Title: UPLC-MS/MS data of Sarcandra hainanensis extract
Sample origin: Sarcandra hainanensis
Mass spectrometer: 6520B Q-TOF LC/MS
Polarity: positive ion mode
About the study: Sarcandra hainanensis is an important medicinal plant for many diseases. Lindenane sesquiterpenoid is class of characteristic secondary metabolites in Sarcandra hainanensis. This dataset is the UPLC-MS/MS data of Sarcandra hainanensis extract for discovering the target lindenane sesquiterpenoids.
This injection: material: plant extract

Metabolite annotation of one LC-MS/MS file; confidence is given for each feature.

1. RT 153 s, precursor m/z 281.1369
55.0546 299 C4H7+
67.0532 160 C5H7+
69.0339 211 C4H5O+
71.0483 170 C4H7O+
77.0384 400 C6H5+
79.0536 376 C6H7+
81.0345 175 C5H5O+
91.0546 817 C7H7+ loss of C8H14O5
93.0696 370 C7H9+ loss of C8H12O5
95.0866 158 C7H11+ loss of C8H10O5
105.0702 999 C8H9+ loss of C7H12O5
109.0624 187
115.0553 156
116.0621 161
117.0678 327 C9H9+ loss of C6H12O5
118.0782 174
119.0841 486 C9H11+ loss of C6H10O5
120.0792 205
121.0655 324 C8H9O+ loss of C7H12O4
128.0617 400
129.0690 479
130.0775 250
131.0833 332
133.0640 185 C9H9O+ loss of C6H12O4
133.0986 293
135.0767 234
141.0678 296 C11H9+ loss of C4H12O5
142.0774 313
143.0831 397
145.0997 224
146.0700 151
153.0661 183
156.0905 225
157.0965 164
161.0939 175 C11H13O+ loss of C4H8O4
189.0910 234
Call: Level 3: related to the [M+H]+ ion of 3-methylidene-4-[(E)-3-methyl-4-(4-methyl-5-oxooxolan-2-yl)but-2-enyl]oxolan-2-one, C=C1C(=O)OCC1CC=C(C)CC1CC(C)C(=O)O1, with +O (+15.9949 Da). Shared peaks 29, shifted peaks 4. That gives C15H20O5 ([M+H]+). The link is tentative.

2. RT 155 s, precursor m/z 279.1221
55.0188 799 C3H3O+
55.0552 572 C4H7+
67.0554 679 C5H7+
71.0489 430 C4H7O+
79.0537 619 C6H7+
81.0694 506 C6H9+ loss of C9H10O5
83.0485 347 C5H7O+ loss of C10H12O4
91.0537 999 C7H7+ loss of C8H12O5
93.0693 420 C7H9+ loss of C8H10O5
105.0697 988 C8H9+ loss of C7H10O5
107.0836 467 C8H11+ loss of C7H8O5
117.0707 599 C9H9+ loss of C6H10O5
119.0837 859 C9H11+ loss of C6H8O5
121.0645 336 C8H9O+ loss of C7H10O4
121.0946 401
129.0652 764
131.0837 764
133.0651 682 C9H9O+ loss of C6H10O4
133.0971 450
135.0789 337 C9H11O+ loss of C6H8O4
137.0817 323
141.0694 748 C11H9+ loss of C4H10O5
142.0761 626
143.0821 761
145.0648 489 C10H9O+ loss of C5H10O4
145.0963 575
146.0861 379
147.0767 341
156.0934 422
157.0984 428
159.1100 432
161.0583 531 C10H9O2+ loss of C5H10O3
161.0914 434
171.1120 322
175.1092 387 C12H15O+ loss of C3H4O4
197.0982 332
Call: C15H19O5+; most likely C15H18O5 as [M+H]+. No structure assigned. (p = 0.90)

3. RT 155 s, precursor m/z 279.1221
55.0179 565 C3H3O+
55.0554 426 C4H7+
67.0541 281 C5H7+
71.0468 178
77.0388 217 C6H5+
79.0530 389 C6H7+
81.0695 280 C6H9+ loss of C9H10O5
91.0539 999 C7H7+ loss of C8H12O5
93.0695 487 C7H9+ loss of C8H10O5
95.0476 206 C6H7O+ loss of C9H12O4
103.0554 257
105.0678 924 C8H9+ loss of C7H10O5
109.0623 149
115.0518 286
117.0691 400 C9H9+ loss of C6H10O5
119.0831 399
120.0775 314
121.0643 151 C8H9O+ loss of C7H10O4
121.0902 140
123.0392 162
127.0516 337
128.0592 323
129.0673 310
130.0715 150
131.0851 266
133.0653 199 C9H9O+ loss of C6H10O4
133.0978 185
141.0699 247 C11H9+ loss of C4H10O5
142.0779 376
143.0802 367
145.0973 209
147.0765 155
153.0675 161
154.0762 220
155.0820 150
157.0661 157
Call: Composition C15H19O5+; not identified further. (p = 1.00)

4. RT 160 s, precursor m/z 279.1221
55.0178 251 C3H3O+
55.0551 431 C4H7+
67.0541 547 C5H7+
69.0327 140 C4H5O+
77.0382 291 C6H5+
79.0546 612 C6H7+
81.0679 374 C6H9+ loss of C9H10O5
91.0540 999 C7H7+ loss of C8H12O5
92.0540 160
93.0689 333 C7H9+ loss of C8H10O5
103.0537 156 C8H7+ loss of C7H12O5
104.0597 138
105.0691 580 C8H9+ loss of C7H10O5
107.0796 152
115.0510 547
116.0568 141
117.0654 636
118.0411 201
119.0857 304 C9H11+ loss of C6H8O5
128.0608 481
129.0666 380
130.0793 146
131.0851 271
132.0895 211
133.0649 262 C9H9O+ loss of C6H10O4
133.0908 249
141.0684 300 C11H9+ loss of C4H10O5
144.0883 158
145.0951 225
146.0343 400
149.0890 160
154.0763 149
158.0756 158
159.0763 176
159.1082 157
207.0603 189
Call: C15H19O5+; most likely C15H18O5 as [M+H]+. No structure assigned. (p = 0.94)

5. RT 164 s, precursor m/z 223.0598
51.0229 36
52.0316 41
65.0389 38
66.0470 75
76.0306 124
77.0390 464 C6H5+ loss of C5H6O5
78.0465 999
79.0527 150
81.0342 80 C5H5O+ loss of C6H6O4
88.0316 54
89.0386 82 C7H5+ loss of C4H6O5
90.0460 29
91.0546 37
92.0265 54
94.0421 72
104.0253 68
105.0331 328 C7H5O+ loss of C4H6O4
106.0405 253
107.0472 212 C7H7O+ loss of C4H4O4
116.0248 58
117.0331 44 C8H5O+ loss of C3H6O4
122.0339 33
123.0427 144 C7H7O2+ loss of C4H4O3
132.0191 70
133.0267 320 C8H5O2+ loss of C3H6O3
134.0346 323
135.0422 77 C8H7O2+ loss of C3H4O3
137.0226 48 C7H5O3+ loss of C4H6O2
150.0287 69
161.0214 77 C9H5O3+ loss of C2H6O2
162.0297 277
163.0374 28 C9H7O3+ loss of C2H4O2
165.0172 55 C8H5O4+ loss of C3H6O
178.0251 52
179.0311 71
207.0266 63 C10H7O5+ loss of CH4
Call: [M+H]+, C11H10O5, COc1cc2ccc(=O)oc2c(OC)c1O, Isofraxidin [level 2] Alternative with the same formula: Fraxidin (COc1cc2ccc(=O)oc2c(O)c1OC).

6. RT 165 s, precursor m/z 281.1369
67.0529 308 C5H7+
69.0330 360 C4H5O+
71.0504 259
79.0534 462 C6H7+
81.0680 409 C6H9+
91.0550 531 C7H7+ loss of C8H14O5
93.0694 321 C7H9+ loss of C8H12O5
95.0519 379
95.0817 276
105.0695 917 C8H9+ loss of C7H12O5
107.0491 284 C7H7O+ loss of C8H14O4
107.0852 526 C8H11+ loss of C7H10O5
117.0683 390 C9H9+ loss of C6H12O5
119.0833 780
121.0614 368
121.1027 331
128.0611 372
129.0704 351
131.0835 897
133.0624 696
133.0981 614
135.0802 284 C9H11O+ loss of C6H10O4
141.0680 256 C11H9+ loss of C4H12O5
143.0840 884 C11H11+ loss of C4H10O5
145.0979 564
147.0829 285
156.0929 259
157.0985 513
159.0998 477 C8H15O3+ loss of C7H6O2
161.0960 999 C11H13O+ loss of C4H8O4
169.0994 357 C13H13+ loss of C2H8O5
173.0929 300
173.1335 314
177.0926 312
189.0923 764
199.1095 282 C14H15O+ loss of CH6O4
Call: C15H21O5+; most likely C15H20O5 as [M+H]+. No structure assigned. (p = 0.93).
Chance of each structure for C15H20O5 [M+H]+: 0.14 CC1=C2CCC(C)C3CCC4(C)OOC23C(OC1=O)O4 | 0.86 other

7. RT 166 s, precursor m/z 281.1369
55.0175 262 C3H3O+
55.0559 233
67.0553 190 C5H7+
71.0513 217
77.0374 284 C6H5+
79.0534 459 C6H7+
81.0699 164 C6H9+
83.0485 169 C5H7O+ loss of C10H14O4
91.0538 999 C7H7+ loss of C8H14O5
93.0701 352 C7H9+ loss of C8H12O5
95.0497 152 C6H7O+ loss of C9H14O4
103.0527 227 C8H7+ loss of C7H14O5
105.0687 998 C8H9+ loss of C7H12O5
107.0823 220
115.0516 298
116.0605 181
117.0669 403
119.0470 190 C8H7O+ loss of C7H14O4
119.0841 444 C9H11+ loss of C6H10O5
121.0612 148
128.0623 305
129.0670 375
131.0835 397
133.0661 296
133.0970 395
135.0783 120 C9H11O+ loss of C6H10O4
141.0668 184
142.0755 241
143.0829 440
144.0869 144
145.0963 182
147.0781 129
156.0922 229
157.0956 157
161.0957 278 C11H13O+ loss of C4H8O4
168.0889 167
Call: C15H21O5+; most likely C15H20O5 as [M+H]+. No structure assigned. (p = 0.96).
Chance of each structure for C15H20O5 [M+H]+: 0.25 Artemisitene, C=C1C(=O)OC2OC3(C)CCC4C(C)CCC1C24OO3 | 0.75 other

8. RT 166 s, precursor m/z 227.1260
55.0188 516 C3H3O+ loss of C9H16O3
55.0546 362 C4H7+ loss of C8H12O4
65.0386 367 C5H5+ loss of C7H14O4
67.0523 754
71.0486 415 C4H7O+ loss of C8H12O3
79.0552 690 C6H7+ loss of C6H12O4
81.0697 762 C6H9+ loss of C6H10O4
93.0357 314
93.0695 840 C7H9+ loss of C5H10O4
95.0500 296 C6H7O+ loss of C6H12O3
95.0822 318
99.0411 322
105.0686 999 C8H9+ loss of C4H10O4
107.0841 651 C8H11+ loss of C4H8O4
109.0637 681 C7H9O+ loss of C5H10O3
112.0443 322
119.0826 512
121.0630 523 C8H9O+ loss of C4H10O3
121.1000 899
122.0694 310
123.0413 517
123.0783 743 C8H11O+ loss of C4H8O3
126.0553 313
131.0849 888
137.0176 295
137.0926 442
145.0973 761
147.1115 340
149.0222 570
149.0563 411
149.0956 852 C10H13O+ loss of C2H6O3
163.1102 493 C11H15O+ loss of CH2O2 + H2O
165.0892 584 C10H13O2+ loss of C2H6O2
167.0749 768
168.0699 308
170.1142 349
Call: C12H19O4+; most likely C12H18O4 as [M+H]+. No structure assigned. (p = 0.96)

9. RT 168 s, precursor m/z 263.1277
55.0162 146 C3H3O+
55.0539 293 C4H7+
67.0537 471 C5H7+ loss of C10H12O4
77.0370 170 C6H5+ loss of C9H14O4
79.0553 428 C6H7+ loss of C9H12O4
81.0693 350 C6H9+ loss of C9H10O4
83.0138 131 C4H3O2+ loss of C11H16O2
83.0537 176
85.0265 152 C4H5O2+ loss of C11H14O2
85.0615 134
91.0536 999 C7H7+ loss of C8H12O4
92.0610 154
93.0675 205
95.0856 589 C7H11+ loss of C8H8O4
103.0516 169
105.0698 707 C8H9+ loss of C7H10O4
107.0470 168
107.0830 280
111.0413 202
115.0541 293 C9H7+ loss of C6H12O4
116.0603 246
117.0710 250
119.0802 145
121.0667 122
121.0982 230
123.0759 223
128.0597 457
129.0656 248
131.0810 170
133.0641 156 C9H9O+ loss of C6H10O3
135.0797 256 C9H11O+ loss of C6H8O3
141.0658 160
142.0743 136
143.0800 216
154.0768 142
156.0911 124
Call: Composition C15H19O4+; not identified further. (p = 0.98)

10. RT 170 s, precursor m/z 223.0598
51.0235 56
52.0314 35
65.0389 45
66.0473 81
67.0545 42
76.0311 142
77.0383 491 C6H5+ loss of C5H6O5
78.0468 999
79.0530 179
81.0335 71 C5H5O+ loss of C6H6O4
88.0295 53
89.0393 114 C7H5+ loss of C4H6O5
90.0443 38
91.0535 54
92.0244 59
94.0407 67
104.0272 44
105.0329 382 C7H5O+ loss of C4H6O4
106.0408 301
107.0465 225
116.0254 54
117.0319 51 C8H5O+ loss of C3H6O4
123.0429 156 C7H7O2+ loss of C4H4O3
132.0202 63
133.0272 312 C8H5O2+ loss of C3H6O3
134.0350 327
135.0407 101
137.0215 47 C7H5O3+ loss of C4H6O2
150.0308 76
161.0219 103 C9H5O3+ loss of C2H6O2
162.0299 302
163.0370 51 C9H7O3+ loss of C2H4O2
165.0169 45 C8H5O4+ loss of C3H6O
178.0232 54
179.0331 77 C9H7O4+ loss of C2H4O
207.0296 74 C10H7O5+ loss of CH4
Call: [M+H]+ of Isofraxidin (C11H10O5); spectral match. COc1cc2ccc(=O)oc2c(OC)c1O Ambiguous: Fraxidin (COc1cc2ccc(=O)oc2c(O)c1OC) fits too. (Phenylpropanoids and polyketides > Coumarins and derivatives)

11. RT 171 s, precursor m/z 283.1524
71.0498 200 C4H7O+
81.0705 185 C6H9+
89.0590 213 C4H9O2+ loss of C11H14O3
93.0699 180 C7H9+ loss of C8H14O5
107.0847 261 C8H11+ loss of C7H12O5
109.0668 232
119.0872 178
121.0651 240 C8H9O+ loss of C7H14O4
121.0986 298
131.0856 254
133.0618 166
133.0979 194
145.0637 190 C10H9O+ loss of C5H14O4
145.1001 219
149.0943 297 C10H13O+ loss of C5H10O4
157.0976 176
159.1163 222 C12H15+ loss of C3H8O5
161.0949 437 C11H13O+ loss of C4H10O4
163.0737 206 C10H11O2+ loss of C5H12O3
163.1075 218
165.0929 187
173.0951 179 C12H13O+ loss of C3H10O4
173.1272 193
175.0902 209
183.1145 203 C14H15+ loss of CH8O5
187.0709 170
187.1103 220 C13H15O+ loss of C2H8O4
189.0907 999 C12H13O2+ loss of C3H10O3
190.0907 262
191.1025 202
201.1243 445
205.1166 208
219.1346 309
229.1196 526 C15H17O2+ loss of 3 H2O
247.1321 516 C15H19O3+ loss of 2 H2O
265.1412 250 C15H21O4+ loss of H2O
Call: Composition C15H23O5+; not identified further. (p = 1.00)

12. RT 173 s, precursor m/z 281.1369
55.0181 118 C3H3O+
55.0555 223
67.0549 287 C5H7+
69.0312 112
71.0491 140 C4H7O+
77.0367 200 C6H5+
79.0544 242 C6H7+
81.0734 123
91.0533 999 C7H7+ loss of C8H14O5
93.0698 241 C7H9+ loss of C8H12O5
95.0483 145 C6H7O+ loss of C9H14O4
103.0533 221 C8H7+ loss of C7H14O5
105.0688 572 C8H9+ loss of C7H12O5
106.0757 112
107.0833 116
115.0529 175 C9H7+ loss of C6H14O5
116.0613 110
117.0690 129 C9H9+ loss of C6H12O5
119.0841 380 C9H11+ loss of C6H10O5
121.0628 144 C8H9O+ loss of C7H12O4
121.0992 157
128.0620 203
129.0704 392
131.0834 261
133.0618 191
133.0950 182
141.0650 139
142.0770 309
143.0842 310 C11H11+ loss of C4H10O5
144.0908 159
145.0640 153 C10H9O+ loss of C5H12O4
145.1013 138
154.0747 165
156.0915 322
161.0932 137
189.0867 133
Call: C15H21O5+; most likely C15H20O5 as [M+H]+. No structure assigned. (p = 0.84).
Chance of each structure for C15H20O5 [M+H]+: 0.21 Artemisitene, C=C1C(=O)OC2OC3(C)CCC4C(C)CCC1C24OO3 | 0.79 other
